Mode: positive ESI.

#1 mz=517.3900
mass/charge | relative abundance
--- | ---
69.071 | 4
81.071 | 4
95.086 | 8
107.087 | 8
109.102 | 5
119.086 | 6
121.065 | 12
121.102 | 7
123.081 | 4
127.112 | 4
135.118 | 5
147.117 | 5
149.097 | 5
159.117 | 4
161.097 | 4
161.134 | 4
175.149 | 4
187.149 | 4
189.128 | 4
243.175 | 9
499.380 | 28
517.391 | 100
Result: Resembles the [M+H]+ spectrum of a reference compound (CC(=O)OC(C)(C)C1CCC(C)(C2CCC3(C)C2CCC2C4(C)CCC(=O)C(C)(C)C4CCC23C)O1, m/z 501.3938); the precursor differs by +O. Formula C32H52O5, [M+H]+. The scaffold is a hypothesis. Retention 5.0 min.

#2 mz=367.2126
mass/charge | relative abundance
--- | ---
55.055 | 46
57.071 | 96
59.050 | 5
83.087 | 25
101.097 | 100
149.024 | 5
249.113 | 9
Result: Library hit: Bis(2-butoxyethyl) phthalate; C20H30O6; [M+H]+; CCCCOCCOC(=O)c1ccccc1C(=O)OCCOCCCC. Retention 5.0 min.

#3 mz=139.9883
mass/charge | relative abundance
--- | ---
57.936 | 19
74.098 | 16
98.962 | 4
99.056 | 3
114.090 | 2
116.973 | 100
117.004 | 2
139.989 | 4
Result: Not annotated. Retention 5.0 min.

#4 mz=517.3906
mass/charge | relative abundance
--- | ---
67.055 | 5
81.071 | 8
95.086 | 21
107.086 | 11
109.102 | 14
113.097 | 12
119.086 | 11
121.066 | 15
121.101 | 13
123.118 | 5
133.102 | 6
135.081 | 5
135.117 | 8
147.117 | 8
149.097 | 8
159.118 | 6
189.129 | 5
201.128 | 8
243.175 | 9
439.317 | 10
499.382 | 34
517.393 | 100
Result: Ion formula probably C32H53O5+. Estimated probability 0.53. Retention 5.0 min.

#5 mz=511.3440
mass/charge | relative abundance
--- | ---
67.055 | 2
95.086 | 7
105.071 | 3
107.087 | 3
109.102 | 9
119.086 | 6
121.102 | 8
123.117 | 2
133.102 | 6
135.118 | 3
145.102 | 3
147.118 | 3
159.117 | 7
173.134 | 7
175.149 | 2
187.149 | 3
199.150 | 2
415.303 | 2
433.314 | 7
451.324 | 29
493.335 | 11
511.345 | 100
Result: Composition C32H47O5+; not identified further. Estimated probability 1.00. Retention 5.0 min.

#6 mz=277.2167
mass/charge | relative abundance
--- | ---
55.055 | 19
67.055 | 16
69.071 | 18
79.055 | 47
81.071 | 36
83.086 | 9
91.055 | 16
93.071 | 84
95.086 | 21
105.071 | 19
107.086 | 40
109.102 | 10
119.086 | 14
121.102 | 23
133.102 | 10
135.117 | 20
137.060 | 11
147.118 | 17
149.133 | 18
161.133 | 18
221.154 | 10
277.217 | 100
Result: Composition C18H29O2+; not identified further. Estimated probability 1.00. Retention 5.0 min.

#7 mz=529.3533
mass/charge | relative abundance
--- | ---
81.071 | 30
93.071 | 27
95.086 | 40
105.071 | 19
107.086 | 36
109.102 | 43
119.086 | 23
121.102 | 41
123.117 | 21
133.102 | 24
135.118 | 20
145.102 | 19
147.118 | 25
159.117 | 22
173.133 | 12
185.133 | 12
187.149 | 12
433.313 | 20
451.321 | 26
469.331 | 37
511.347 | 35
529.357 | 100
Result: Composition C32H49O6+; not identified further. Estimated probability 1.00. Retention 5.0 min.

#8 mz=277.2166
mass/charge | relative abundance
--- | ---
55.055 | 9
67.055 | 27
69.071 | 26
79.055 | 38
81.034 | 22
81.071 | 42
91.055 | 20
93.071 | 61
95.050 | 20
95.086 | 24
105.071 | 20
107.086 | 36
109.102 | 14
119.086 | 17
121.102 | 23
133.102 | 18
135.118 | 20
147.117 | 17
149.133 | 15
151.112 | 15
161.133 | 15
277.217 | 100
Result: Composition C18H29O2+; not identified further. Estimated probability 1.00. Retention 5.0 min.

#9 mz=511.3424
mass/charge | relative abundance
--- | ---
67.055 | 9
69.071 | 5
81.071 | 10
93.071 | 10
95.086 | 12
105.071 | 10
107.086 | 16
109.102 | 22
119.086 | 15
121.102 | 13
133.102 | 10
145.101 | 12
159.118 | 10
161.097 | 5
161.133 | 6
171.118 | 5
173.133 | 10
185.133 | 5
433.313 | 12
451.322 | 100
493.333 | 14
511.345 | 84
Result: Level 3: related to the [M+H]+ ion of Alisol C monoacetate, CC(=O)OC(CC(C)C1=C2CC(O)C3C4(C)CCC(=O)C(C)(C)C4CCC3(C)C2(C)CC1=O)C1OC1(C)C, with -H2O (-18.0106 Da). Ion formula C32H47O5+. The link is tentative. Possibly an in-source product of scan 7. Retention 5.0 min.

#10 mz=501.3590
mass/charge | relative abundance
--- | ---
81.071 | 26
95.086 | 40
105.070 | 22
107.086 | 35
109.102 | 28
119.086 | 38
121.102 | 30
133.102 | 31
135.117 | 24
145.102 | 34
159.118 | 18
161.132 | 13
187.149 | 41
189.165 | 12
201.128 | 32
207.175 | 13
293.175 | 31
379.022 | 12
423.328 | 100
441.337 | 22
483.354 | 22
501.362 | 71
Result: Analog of 2a-Acetoxy-3,22-stictandione (CC(=O)OC1CC2(C)C(CCC3(C)C2CCC2C4(C)CCC(C)(C)C(=O)C4CCC23C)C(C)(C)C1=O); mass difference +1.9793, +O -CH2. Ion C31H49O5+, neutral C31H48O5. The formula is firmer than the structure. Retention 5.1 min.

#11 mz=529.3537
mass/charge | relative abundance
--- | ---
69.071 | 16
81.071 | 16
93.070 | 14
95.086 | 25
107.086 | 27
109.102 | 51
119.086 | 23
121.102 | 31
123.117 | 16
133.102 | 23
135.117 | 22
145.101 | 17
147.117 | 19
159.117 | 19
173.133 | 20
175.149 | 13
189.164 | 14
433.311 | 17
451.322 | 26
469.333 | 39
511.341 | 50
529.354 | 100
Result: Composition C32H49O6+; not identified further. Estimated probability 1.00. Retention 5.1 min.

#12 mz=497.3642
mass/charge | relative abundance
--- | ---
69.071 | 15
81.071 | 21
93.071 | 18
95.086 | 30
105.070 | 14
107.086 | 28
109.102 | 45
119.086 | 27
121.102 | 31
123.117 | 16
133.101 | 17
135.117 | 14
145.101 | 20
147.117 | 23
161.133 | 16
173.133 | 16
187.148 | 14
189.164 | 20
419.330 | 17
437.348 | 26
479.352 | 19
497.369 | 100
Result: Unassigned. Retention 5.1 min.

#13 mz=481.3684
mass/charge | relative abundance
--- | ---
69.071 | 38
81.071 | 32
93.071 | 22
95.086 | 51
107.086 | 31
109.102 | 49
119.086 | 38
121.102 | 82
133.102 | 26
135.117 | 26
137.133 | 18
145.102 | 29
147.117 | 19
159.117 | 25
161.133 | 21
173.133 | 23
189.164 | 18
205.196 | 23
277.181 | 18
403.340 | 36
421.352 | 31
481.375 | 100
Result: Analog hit: 3beta-Acetoxyfern-9(11)-ene-12-one | CC(=O)OC1CCC2(C)C3=CC(=O)C4(C)C5CCC(C(C)C)C5(C)CCC4(C)C3CCC2C1(C)C | [M+H]+ | delta -2.0157 | -H2. That gives C32H48O3 ([M+H]+). Treat the relationship as a lead only. Retention 5.1 min.

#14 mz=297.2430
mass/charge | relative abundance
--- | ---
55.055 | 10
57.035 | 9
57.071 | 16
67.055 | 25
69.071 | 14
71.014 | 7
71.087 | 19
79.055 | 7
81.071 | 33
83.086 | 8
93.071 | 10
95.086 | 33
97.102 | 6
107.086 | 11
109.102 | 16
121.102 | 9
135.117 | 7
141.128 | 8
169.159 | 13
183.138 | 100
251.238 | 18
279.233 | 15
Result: Composition C18H33O3+; not identified further. Estimated probability 1.00. Retention 5.1 min.

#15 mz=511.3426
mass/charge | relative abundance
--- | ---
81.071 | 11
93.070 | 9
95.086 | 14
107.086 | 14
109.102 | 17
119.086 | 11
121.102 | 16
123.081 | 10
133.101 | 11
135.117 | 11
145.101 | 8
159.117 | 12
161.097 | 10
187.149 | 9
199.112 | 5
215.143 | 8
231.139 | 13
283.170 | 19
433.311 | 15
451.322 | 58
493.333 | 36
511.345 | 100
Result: Ion formula probably C32H47O5+. Estimated probability 0.90. Possibly an in-source product of scan 11. Retention 5.1 min.

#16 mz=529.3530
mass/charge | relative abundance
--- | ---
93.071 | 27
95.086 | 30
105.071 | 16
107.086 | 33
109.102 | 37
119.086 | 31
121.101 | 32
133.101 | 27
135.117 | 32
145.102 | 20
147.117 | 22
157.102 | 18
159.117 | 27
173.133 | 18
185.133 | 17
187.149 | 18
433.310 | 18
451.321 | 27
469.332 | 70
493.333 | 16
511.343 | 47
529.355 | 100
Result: Composition C32H49O6+; not identified further. Estimated probability 1.00. Retention 5.1 min.

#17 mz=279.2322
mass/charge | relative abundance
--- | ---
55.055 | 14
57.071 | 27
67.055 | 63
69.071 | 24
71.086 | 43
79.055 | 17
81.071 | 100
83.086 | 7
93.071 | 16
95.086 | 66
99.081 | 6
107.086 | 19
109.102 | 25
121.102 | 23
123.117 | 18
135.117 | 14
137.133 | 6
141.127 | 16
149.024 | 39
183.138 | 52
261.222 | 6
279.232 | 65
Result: Composition C18H31O2+; not identified further. Estimated probability 1.00. Retention 5.1 min.

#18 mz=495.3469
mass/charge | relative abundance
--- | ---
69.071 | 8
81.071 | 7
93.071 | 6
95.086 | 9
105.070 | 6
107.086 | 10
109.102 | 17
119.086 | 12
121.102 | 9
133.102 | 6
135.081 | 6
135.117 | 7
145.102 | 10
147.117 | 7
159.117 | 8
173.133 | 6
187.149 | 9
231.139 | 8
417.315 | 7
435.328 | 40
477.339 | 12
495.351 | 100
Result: Composition C32H47O4+; not identified further. Estimated probability 1.00. Retention 5.1 min.

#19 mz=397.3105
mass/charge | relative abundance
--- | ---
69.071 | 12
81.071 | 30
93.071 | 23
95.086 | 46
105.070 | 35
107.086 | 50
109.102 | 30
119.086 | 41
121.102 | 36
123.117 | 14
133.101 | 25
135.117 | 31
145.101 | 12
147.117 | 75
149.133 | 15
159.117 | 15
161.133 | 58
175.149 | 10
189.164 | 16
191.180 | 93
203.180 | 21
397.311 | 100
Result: Composition C27H41O2+; not identified further. Estimated probability 0.99. Retention 5.1 min.

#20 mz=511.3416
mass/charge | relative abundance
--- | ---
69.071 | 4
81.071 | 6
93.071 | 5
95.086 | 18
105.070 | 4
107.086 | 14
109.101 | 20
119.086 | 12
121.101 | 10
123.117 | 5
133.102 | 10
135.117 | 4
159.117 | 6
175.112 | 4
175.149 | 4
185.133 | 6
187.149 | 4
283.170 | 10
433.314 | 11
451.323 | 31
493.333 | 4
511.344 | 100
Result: Composition C32H47O5+; not identified further. Estimated probability 1.00. Retention 5.2 min.

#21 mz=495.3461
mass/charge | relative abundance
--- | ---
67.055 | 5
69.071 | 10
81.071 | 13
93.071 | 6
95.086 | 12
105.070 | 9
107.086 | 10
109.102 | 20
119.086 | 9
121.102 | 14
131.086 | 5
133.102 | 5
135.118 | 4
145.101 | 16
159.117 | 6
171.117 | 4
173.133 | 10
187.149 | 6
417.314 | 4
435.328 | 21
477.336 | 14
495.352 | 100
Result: Composition C32H47O4+; not identified further. Estimated probability 1.00. Retention 5.2 min.

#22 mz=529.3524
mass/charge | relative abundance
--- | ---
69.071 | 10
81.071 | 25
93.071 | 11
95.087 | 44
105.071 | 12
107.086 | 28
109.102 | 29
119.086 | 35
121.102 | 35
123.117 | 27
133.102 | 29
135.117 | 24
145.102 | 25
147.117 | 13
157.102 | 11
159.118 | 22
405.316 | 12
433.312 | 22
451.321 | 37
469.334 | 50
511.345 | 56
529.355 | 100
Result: Composition C32H49O6+; not identified further. Estimated probability 1.00. Retention 5.2 min.

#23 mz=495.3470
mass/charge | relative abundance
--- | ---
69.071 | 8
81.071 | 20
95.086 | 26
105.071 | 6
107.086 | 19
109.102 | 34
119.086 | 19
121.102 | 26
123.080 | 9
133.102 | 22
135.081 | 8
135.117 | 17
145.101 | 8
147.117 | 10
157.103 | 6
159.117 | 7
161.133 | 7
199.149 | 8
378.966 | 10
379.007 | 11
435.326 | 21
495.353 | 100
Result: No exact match. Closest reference: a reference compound, COC(=O)C1(C)CCC2(C)CCC3(C)C(=C2C1)CC(=O)C1C2(C)CCC(=O)C(C)(C)C2CCC13C ([M+H]+ 483.3469), shifted by +12.0000 (+C). Likely C32H46O4, observed as [M+H]+. The scaffold is a hypothesis. Retention 5.2 min.

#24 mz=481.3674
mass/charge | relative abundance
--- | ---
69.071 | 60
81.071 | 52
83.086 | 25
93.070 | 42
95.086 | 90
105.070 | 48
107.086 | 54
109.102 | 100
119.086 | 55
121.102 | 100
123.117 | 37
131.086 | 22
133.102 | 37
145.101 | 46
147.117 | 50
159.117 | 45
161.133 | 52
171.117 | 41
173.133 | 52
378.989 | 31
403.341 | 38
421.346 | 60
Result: Composition C32H49O3+; not identified further. Estimated probability 1.00. Retention 5.2 min.

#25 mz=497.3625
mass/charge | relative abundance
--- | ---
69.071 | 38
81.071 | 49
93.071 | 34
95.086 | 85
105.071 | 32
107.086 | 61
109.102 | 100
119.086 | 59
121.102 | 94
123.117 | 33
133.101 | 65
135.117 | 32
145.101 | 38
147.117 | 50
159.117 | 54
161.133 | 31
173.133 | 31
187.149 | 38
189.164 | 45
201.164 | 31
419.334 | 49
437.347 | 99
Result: Composition C32H49O4+; not identified further. Estimated probability 1.00. Retention 5.2 min.

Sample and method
Sample origin: Ficus racemosa
Instrument: Q Exactive
Run details: method: Q Exactive, reverse phase C18, ESI positive; extract: ethyl acetate (100%); material: leaves
Title: sdiv ecometabolomics toydataset
Keywords: ecometabolomics
MassIVE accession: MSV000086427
